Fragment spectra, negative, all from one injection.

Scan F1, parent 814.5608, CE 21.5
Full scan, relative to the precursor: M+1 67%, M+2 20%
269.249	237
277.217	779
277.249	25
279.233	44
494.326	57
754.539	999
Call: Lipid: PC 17:0_18:3 (C43H80NO8P, [M+HCOO]-). Double-bond positions are not determined. Eluted at 13.8 min.
Peaks:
m/z 754.539 C42H77NO8P- loss of C2H4O2
m/z 494.326 C24H49NO7P-
m/z 279.233 C18H31O2-
m/z 277.217 C18H29O2-
m/z 269.249 C17H33O2-

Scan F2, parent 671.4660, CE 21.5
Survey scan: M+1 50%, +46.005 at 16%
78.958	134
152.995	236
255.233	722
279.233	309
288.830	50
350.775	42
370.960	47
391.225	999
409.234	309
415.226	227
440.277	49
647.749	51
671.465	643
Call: Level 3: PA 16:0_18:2 | C37H69O8P | [M-H]-. Eluted at 13.9 min.
Peaks:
m/z 671.465 C37H68O8P- precursor
m/z 415.226 C21H36O6P-
m/z 391.225 C19H36O6P-
m/z 279.233 C18H31O2-
m/z 255.233 C16H31O2-
m/z 152.995 C3H6O5P-

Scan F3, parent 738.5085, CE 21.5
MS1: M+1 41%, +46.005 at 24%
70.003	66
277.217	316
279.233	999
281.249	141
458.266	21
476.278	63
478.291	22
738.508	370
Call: [M-H]- of PE 18:2_18:2, C41H74NO8P (rule-based lipid annotation). Eluted at 13.5 min.
Peaks:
m/z 738.508 C41H73NO8P- precursor
m/z 476.278 C23H43NO7P-
m/z 281.249 C18H33O2-
m/z 279.233 C18H31O2-
m/z 277.217 C18H29O2-

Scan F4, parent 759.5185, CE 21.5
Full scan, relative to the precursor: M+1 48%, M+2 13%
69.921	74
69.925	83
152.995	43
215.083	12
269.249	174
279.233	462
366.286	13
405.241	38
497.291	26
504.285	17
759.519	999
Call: Level 3: PG 17:0_18:2 | C41H77O10P | [M-H]-. Eluted at 14.0 min.
Peaks:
m/z 759.519 C41H76O10P- precursor
m/z 405.241 C20H38O6P-
m/z 279.233 C18H31O2-
m/z 269.249 C17H33O2-

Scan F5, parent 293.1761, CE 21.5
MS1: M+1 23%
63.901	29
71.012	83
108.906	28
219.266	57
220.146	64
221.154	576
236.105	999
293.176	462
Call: Ion formula C17H25O4-; adduct and structure open. Estimated probability 1.00. Eluted at 14.0 min.
Peaks:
m/z 293.176 C17H25O4- precursor
m/z 236.105 C13H16O4-•
m/z 221.154 C14H21O2- loss of C3H4O2

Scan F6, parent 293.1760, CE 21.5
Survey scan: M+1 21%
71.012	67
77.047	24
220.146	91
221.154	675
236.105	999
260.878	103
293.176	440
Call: C17H25O4-; most likely C17H26O4 as [M-H]-. No structure assigned. Estimated probability 0.99. Eluted at 13.8 min.
Peaks:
m/z 293.176 C17H25O4- precursor
m/z 236.105 C13H16O4-•
m/z 221.154 C14H21O2- loss of C3H4O2
Possible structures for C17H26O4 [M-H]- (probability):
CC(C)(C)C1=CC(O)(CCC(=O)O)C=C(C(C)(C)C)C1=O 37%
CCOC(=O)C1=CC(O)(C(C)(C)C)C(=O)C(C(C)(C)C)=C1 4%
(3,5-ditert-butyl-4-hydroxyphenyl) 3-hydroxypropanoate, CC(C)(C)c1cc(OC(=O)CCO)cc(C(C)(C)C)c1O 4%
not listed 55%

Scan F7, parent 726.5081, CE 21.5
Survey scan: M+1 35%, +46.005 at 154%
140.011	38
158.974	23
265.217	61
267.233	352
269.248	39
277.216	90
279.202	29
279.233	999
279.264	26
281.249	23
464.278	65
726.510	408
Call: Head-group and chain ions give phosphatidylethanolamine: PE 17:1_18:2, C40H74NO8P, [M-H]-. Eluted at 13.7 min.
Peaks:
m/z 726.510 C40H73NO8P- precursor
m/z 464.278 C22H43NO7P-
m/z 279.233 C18H31O2-
m/z 267.233 C17H31O2-
m/z 265.217 C17H29O2-

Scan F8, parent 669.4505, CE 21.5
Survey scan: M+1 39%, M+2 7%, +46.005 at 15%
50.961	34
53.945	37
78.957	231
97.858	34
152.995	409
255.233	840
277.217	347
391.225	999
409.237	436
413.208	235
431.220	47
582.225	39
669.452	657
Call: PA 16:0_18:3, C37H67O8P, [M-H]-; phosphatidic acid by its class-specific fragments. Eluted at 13.5 min.
Peaks:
m/z 669.452 C37H66O8P- precursor
m/z 431.220 C21H36O7P-
m/z 409.237 C19H38O7P-
m/z 391.225 C19H36O6P-
m/z 277.217 C18H29O2-
m/z 255.233 C16H31O2-

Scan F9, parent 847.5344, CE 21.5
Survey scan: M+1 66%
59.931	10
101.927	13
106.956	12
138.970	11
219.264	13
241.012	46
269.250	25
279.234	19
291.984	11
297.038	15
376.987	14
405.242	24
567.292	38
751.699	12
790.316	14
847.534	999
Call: [M-H]- of PI 17:0_18:2, C44H81O13P (rule-based lipid annotation). Chain lengths come from the fragments; sn-positions and double-bond positions are open. Eluted at 13.6 min.
Peaks:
m/z 847.534 C44H80O13P- precursor
m/z 405.242 C20H38O6P-
m/z 297.038 C9H14O9P-
m/z 279.234 C18H31O2-
m/z 241.012 C6H10O8P-

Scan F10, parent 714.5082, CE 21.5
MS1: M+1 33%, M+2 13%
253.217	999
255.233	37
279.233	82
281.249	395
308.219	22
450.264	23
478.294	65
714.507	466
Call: C39H73NO8P-; most likely C39H74NO8P as [M-H]-. No structure assigned. Estimated probability 0.99. Eluted at 14.1 min.
Peaks:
m/z 714.507 C39H73NO8P- precursor
m/z 478.294 C23H45NO7P-
m/z 281.249 C18H33O2-
m/z 279.233 C18H31O2-
m/z 253.217 C16H29O2-

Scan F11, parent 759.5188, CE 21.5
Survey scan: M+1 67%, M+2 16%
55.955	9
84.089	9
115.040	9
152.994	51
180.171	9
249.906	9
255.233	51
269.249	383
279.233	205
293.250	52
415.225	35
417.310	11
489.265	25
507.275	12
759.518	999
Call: phosphatidylglycerol (or its isomer BMP); PG 17:0_18:2; C41H77O10P; [M-H]-. Double-bond positions are not determined. Eluted at 13.7 min.
Peaks:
m/z 759.518 C41H76O10P- precursor
m/z 415.225 C21H36O6P-
m/z 279.233 C18H31O2-
m/z 269.249 C17H33O2-
m/z 255.233 C16H31O2-

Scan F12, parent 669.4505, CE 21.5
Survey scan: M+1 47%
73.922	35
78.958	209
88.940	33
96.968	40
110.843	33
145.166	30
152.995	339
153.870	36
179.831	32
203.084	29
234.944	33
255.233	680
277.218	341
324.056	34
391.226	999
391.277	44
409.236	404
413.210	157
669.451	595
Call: PA 16:0_18:3, C37H67O8P, [M-H]-; phosphatidic acid by its class-specific fragments. Eluted at 13.6 min.
Peaks:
m/z 669.451 C37H66O8P- precursor
m/z 413.210 C21H34O6P-
m/z 409.236 C19H38O7P-
m/z 391.226 C19H36O6P-
m/z 277.218 C18H29O2-
m/z 255.233 C16H31O2-

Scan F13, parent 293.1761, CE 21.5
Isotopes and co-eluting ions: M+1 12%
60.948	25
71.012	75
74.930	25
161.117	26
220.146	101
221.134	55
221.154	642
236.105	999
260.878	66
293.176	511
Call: Ion formula C17H25O4-; adduct and structure open. Estimated probability 1.00. Eluted at 13.6 min.
Peaks:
m/z 293.176 C17H25O4- precursor
m/z 236.105 C13H16O4-•
m/z 221.154 C14H21O2- loss of C3H4O2
m/z 221.134 C17H17- loss of H8O4

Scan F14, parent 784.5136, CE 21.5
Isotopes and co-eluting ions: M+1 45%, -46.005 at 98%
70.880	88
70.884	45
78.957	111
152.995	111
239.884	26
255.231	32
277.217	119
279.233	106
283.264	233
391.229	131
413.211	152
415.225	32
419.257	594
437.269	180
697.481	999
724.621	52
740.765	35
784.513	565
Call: Level 3: PS 18:0_18:3 | C42H76NO10P | [M-H]-. Eluted at 13.6 min.
Peaks:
m/z 784.513 C42H75NO10P- precursor
m/z 697.481 C39H70O8P- loss of C3H5NO2
m/z 437.269 C24H40NO4P-•
m/z 419.257 C21H40O6P-
m/z 413.211 C28H29O3-
m/z 391.229 C26H31O3-
m/z 283.264 C18H35O2-
m/z 279.233 C18H31O2-
m/z 277.217 C18H29O2-

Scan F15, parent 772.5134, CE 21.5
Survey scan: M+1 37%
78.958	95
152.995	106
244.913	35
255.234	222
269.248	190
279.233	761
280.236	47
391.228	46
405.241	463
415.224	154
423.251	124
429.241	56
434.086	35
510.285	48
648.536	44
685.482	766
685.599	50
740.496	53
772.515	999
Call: PS 17:0_18:2, C41H76NO10P, [M-H]-; phosphatidylserine by its class-specific fragments. Eluted at 13.5 min.
Peaks:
m/z 772.515 C41H75NO10P- precursor
m/z 685.482 C38H70O8P- loss of C3H5NO2
m/z 510.285 C23H45NO9P-
m/z 429.241 C22H38O6P-
m/z 423.251 C20H40O7P-
m/z 415.224 C21H36O6P-
m/z 405.241 C20H38O6P-
m/z 391.228 C26H31O3-
m/z 279.233 C18H31O2-
m/z 269.248 C17H33O2-
m/z 255.234 C16H31O2-
m/z 152.995 C3H6O5P-

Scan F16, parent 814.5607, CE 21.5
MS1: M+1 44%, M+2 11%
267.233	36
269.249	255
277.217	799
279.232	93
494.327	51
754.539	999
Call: phosphatidylcholine; PC 17:0_18:3; C43H80NO8P; [M+HCOO]-. Chain lengths come from the fragments; sn-positions and double-bond positions are open. Eluted at 13.6 min.
Peaks:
m/z 754.539 C42H77NO8P- loss of C2H4O2
m/z 279.232 C18H31O2-
m/z 277.217 C18H29O2-
m/z 269.249 C17H33O2-

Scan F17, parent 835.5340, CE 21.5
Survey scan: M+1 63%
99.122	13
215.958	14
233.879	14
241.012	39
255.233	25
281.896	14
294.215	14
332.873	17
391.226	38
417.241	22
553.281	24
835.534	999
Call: C43H80O13P-; most likely C43H81O13P as [M-H]-. No structure assigned. Estimated probability 0.97. Eluted at 14.0 min.
Peaks:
m/z 835.534 C43H80O13P- precursor
m/z 417.241 C21H38O6P-
m/z 391.226 C19H36O6P-
m/z 255.233 C16H31O2-
m/z 241.012 C6H10O8P-

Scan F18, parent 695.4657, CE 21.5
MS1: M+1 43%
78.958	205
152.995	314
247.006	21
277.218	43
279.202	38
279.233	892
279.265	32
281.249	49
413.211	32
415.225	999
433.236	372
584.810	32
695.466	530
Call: phosphatidic acid; PA 18:2_18:2; C39H69O8P; [M-H]-. Double-bond positions are not determined. Eluted at 13.8 min.
Peaks:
m/z 695.466 C39H68O8P- precursor
m/z 433.236 C21H38O7P-
m/z 415.225 C21H36O6P-
m/z 281.249 C18H33O2-
m/z 279.233 C18H31O2-
m/z 277.218 C18H29O2-
m/z 152.995 C3H6O5P-

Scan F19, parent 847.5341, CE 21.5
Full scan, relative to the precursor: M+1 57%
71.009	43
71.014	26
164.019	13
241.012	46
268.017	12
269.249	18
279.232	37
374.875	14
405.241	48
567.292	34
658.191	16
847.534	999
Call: PI 17:0_18:2, C44H81O13P, [M-H]-; phosphatidylinositol by its class-specific fragments. Eluted at 13.8 min.
Peaks:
m/z 847.534 C44H80O13P- precursor
m/z 567.292 C26H48O11P-
m/z 405.241 C20H38O6P-
m/z 279.232 C18H31O2-
m/z 269.249 C17H33O2-
m/z 241.012 C6H10O8P-
m/z 71.014 C3H3O2-

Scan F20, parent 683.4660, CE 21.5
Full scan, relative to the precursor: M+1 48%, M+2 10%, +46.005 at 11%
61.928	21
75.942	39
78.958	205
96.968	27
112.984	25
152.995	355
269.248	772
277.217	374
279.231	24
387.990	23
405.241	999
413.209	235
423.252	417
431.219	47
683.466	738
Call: Fragments are those of a phosphatidic acid. Mass fits PA 17:0_18:3, C38H69O8P, as [M-H]-. Eluted at 13.7 min.
Peaks:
m/z 683.466 C38H68O8P- precursor
m/z 423.252 C20H40O7P-
m/z 413.209 C21H34O6P-
m/z 405.241 C20H38O6P-
m/z 277.217 C18H29O2-
m/z 269.248 C17H33O2-

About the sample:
Organism: Solanum lycopersicum
MS platform: Thermo Q Exactive Plus Orbitrap
Sample metadata: strain: Moneymaker; method: C30 reversed phase, negative mode; extract: isopropanol/chloroform/methanol lipid extraction; material: roots; treatment: hypoxia (48 h waterlogging); chromatography: Reversed phase; Thermo Accucore C30 (150 x 2.1mm,2.6um)
Data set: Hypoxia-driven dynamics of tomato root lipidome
